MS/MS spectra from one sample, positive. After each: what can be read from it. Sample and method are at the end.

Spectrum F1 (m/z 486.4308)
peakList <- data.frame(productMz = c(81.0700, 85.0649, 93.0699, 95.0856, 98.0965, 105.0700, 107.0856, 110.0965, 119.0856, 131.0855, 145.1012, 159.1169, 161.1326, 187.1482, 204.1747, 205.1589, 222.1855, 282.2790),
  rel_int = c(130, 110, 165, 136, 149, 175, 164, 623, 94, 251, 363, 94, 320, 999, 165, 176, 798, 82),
  label = c("C6H9+", "C5H9O+", "C7H9+", "C7H11+", "C6H12N+", "C8H9+", "C8H11+", "C7H12N+", "C9H11+", "C10H11+", "C11H13+", "C12H15+", "C12H17+", "C14H19+", "C14H22N+", "C14H21O+", "C14H24NO+", "C18H36NO+"))
Result: The ion is C32H56NO2+. Observed at 745 s.

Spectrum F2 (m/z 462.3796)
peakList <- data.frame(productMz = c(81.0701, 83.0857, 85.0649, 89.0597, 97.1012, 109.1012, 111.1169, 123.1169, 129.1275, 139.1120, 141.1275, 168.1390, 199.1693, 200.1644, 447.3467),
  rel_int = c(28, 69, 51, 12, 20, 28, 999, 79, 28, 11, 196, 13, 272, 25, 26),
  label = c(NA, "C6H11+", "C5H9O+", NA, NA, NA, "C8H15+", "C9H15+", NA, NA, "C9H17O+", NA, "C12H23O2+", NA, NA))
Result: Tentative composition C25H52NO6+. Observed at 708 s.

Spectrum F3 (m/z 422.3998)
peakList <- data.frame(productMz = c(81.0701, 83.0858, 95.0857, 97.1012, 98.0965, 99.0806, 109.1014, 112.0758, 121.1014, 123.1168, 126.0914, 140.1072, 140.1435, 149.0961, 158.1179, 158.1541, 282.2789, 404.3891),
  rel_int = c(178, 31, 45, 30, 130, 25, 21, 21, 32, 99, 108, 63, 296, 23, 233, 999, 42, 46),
  label = c("C6H9+", NA, "C7H11+", NA, "C6H12N+", NA, NA, NA, NA, "C9H15+", "C7H12NO+", "C8H14NO+", "C9H18N+", NA, "C8H16NO2+", "C9H20NO+", "C18H36NO+", "C27H50NO+ (H2O lost)"))
Result: The ion is C27H52NO2+. Observed at 704 s.

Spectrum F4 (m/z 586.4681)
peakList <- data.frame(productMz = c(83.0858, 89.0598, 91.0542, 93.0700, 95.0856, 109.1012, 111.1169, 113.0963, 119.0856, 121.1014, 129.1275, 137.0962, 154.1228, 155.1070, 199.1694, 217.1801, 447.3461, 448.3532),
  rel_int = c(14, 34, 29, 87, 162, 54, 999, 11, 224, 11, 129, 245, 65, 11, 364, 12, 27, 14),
  label = c(NA, NA, NA, "C7H9+", "C7H11+", "C8H13+", "C8H15+", NA, "C9H11+", NA, "C8H17O+", "C9H13O+", "C9H16NO+", NA, "C12H23O2+", NA, NA, NA))
Result: Formula only (level 4): ion C33H64NO7+; adduct uncertain. Observed at 729 s.

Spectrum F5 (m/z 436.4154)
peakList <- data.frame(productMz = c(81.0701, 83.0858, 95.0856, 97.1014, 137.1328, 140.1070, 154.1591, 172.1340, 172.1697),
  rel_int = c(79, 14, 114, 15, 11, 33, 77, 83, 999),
  label = c("C6H9+", NA, "C7H11+", NA, NA, NA, "C10H20N+", "C9H18NO2+", "C10H22NO+"))
Result: The ion is C28H54NO2+. Observed at 715 s.

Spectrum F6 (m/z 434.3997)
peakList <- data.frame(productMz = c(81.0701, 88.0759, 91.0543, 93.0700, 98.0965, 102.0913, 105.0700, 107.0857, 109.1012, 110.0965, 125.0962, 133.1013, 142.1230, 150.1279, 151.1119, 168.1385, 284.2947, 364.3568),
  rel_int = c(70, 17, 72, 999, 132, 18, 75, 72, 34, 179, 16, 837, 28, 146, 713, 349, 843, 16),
  label = c("C6H9+", NA, "C7H7+", "C7H9+", "C6H12N+", NA, "C8H9+", "C8H11+", NA, "C7H12N+", NA, "C10H13+", NA, "C10H16N+", "C10H15O+", "C10H18NO+", "C18H38NO+", NA))
Result: Tentative composition C28H52NO2+. Observed at 738 s.

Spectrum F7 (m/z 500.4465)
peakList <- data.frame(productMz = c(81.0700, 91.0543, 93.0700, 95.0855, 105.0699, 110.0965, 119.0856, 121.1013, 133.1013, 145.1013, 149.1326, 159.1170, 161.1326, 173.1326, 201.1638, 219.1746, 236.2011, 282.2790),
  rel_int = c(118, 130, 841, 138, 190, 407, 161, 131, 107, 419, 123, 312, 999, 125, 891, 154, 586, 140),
  label = c("C6H9+", "C7H7+", "C7H9+", "C7H11+", "C8H9+", "C7H12N+", "C9H11+", "C9H13+", "C10H13+", "C11H13+", "C11H17+", "C12H15+", "C12H17+", "C13H17+", "C15H21+", "C15H23O+", "C15H26NO+", "C18H36NO+"))
Result: The ion is C33H58NO2+. Observed at 755 s.

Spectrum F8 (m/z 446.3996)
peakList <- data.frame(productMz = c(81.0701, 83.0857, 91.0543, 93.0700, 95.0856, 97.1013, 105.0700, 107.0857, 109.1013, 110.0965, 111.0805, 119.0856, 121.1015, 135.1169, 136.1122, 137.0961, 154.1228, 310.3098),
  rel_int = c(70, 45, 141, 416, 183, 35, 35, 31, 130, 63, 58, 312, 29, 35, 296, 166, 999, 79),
  label = c("C6H9+", "C6H11+", "C7H7+", "C7H9+", "C7H11+", NA, NA, NA, "C8H13+", "C7H12N+", "C7H11O+", "C9H11+", NA, NA, "C9H14N+", "C9H13O+", "C9H16NO+", "C20H40NO+"))
Result: The ion is C29H52NO2+. Observed at 732 s.

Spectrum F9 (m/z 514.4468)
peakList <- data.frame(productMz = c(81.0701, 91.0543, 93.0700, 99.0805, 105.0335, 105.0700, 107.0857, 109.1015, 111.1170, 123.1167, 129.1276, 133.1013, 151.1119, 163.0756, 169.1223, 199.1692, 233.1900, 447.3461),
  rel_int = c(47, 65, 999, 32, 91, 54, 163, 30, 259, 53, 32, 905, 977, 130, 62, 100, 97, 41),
  label = c("C6H9+", "C7H7+", "C7H9+", NA, "C7H5O+", "C8H9+", "C8H11+", NA, "C8H15+", "C9H15+", NA, "C10H13+", "C10H15O+", "C10H11O2+", "C10H17O2+", "C12H23O2+", "C16H25O+", NA))
Result: Level 4: C30H56O5 | [M+NH4]+. Observed at 755 s.

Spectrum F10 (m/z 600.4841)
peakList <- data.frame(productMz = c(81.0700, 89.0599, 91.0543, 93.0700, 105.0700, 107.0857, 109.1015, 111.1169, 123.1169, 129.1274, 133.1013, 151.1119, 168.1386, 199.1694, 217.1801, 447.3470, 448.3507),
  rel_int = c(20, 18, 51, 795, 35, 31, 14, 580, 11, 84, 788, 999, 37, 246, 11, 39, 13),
  label = c(NA, NA, "C7H7+", "C7H9+", NA, NA, NA, "C8H15+", NA, "C8H17O+", "C10H13+", "C10H15O+", NA, "C12H23O2+", NA, NA, NA))
Result: Level 4: C34H66NO7+. Observed at 734 s.

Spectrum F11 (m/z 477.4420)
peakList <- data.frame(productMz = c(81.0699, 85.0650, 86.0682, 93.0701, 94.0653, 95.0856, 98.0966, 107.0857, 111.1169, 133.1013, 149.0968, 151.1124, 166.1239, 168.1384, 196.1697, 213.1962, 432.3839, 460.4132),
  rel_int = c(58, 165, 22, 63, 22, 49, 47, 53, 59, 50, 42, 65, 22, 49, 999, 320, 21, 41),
  label = c("C6H9+", "C5H9O+", NA, "C7H9+", NA, "C7H11+", "C6H12N+", "C8H11+", "C8H15+", "C10H13+", "C10H13O+", "C10H15O+", NA, "C10H18NO+", "C12H22NO+", "C12H25N2O+", NA, NA))
Result: The ion is C30H57N2O2+. Observed at 709 s.

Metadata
Source given for the study: environmental samples
MS platform: Q Exactive
Study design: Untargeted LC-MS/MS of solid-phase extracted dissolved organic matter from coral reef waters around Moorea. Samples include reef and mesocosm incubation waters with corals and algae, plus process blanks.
Setting: coral reef, Moorea
Extract: solid-phase extraction (PPL)
Material: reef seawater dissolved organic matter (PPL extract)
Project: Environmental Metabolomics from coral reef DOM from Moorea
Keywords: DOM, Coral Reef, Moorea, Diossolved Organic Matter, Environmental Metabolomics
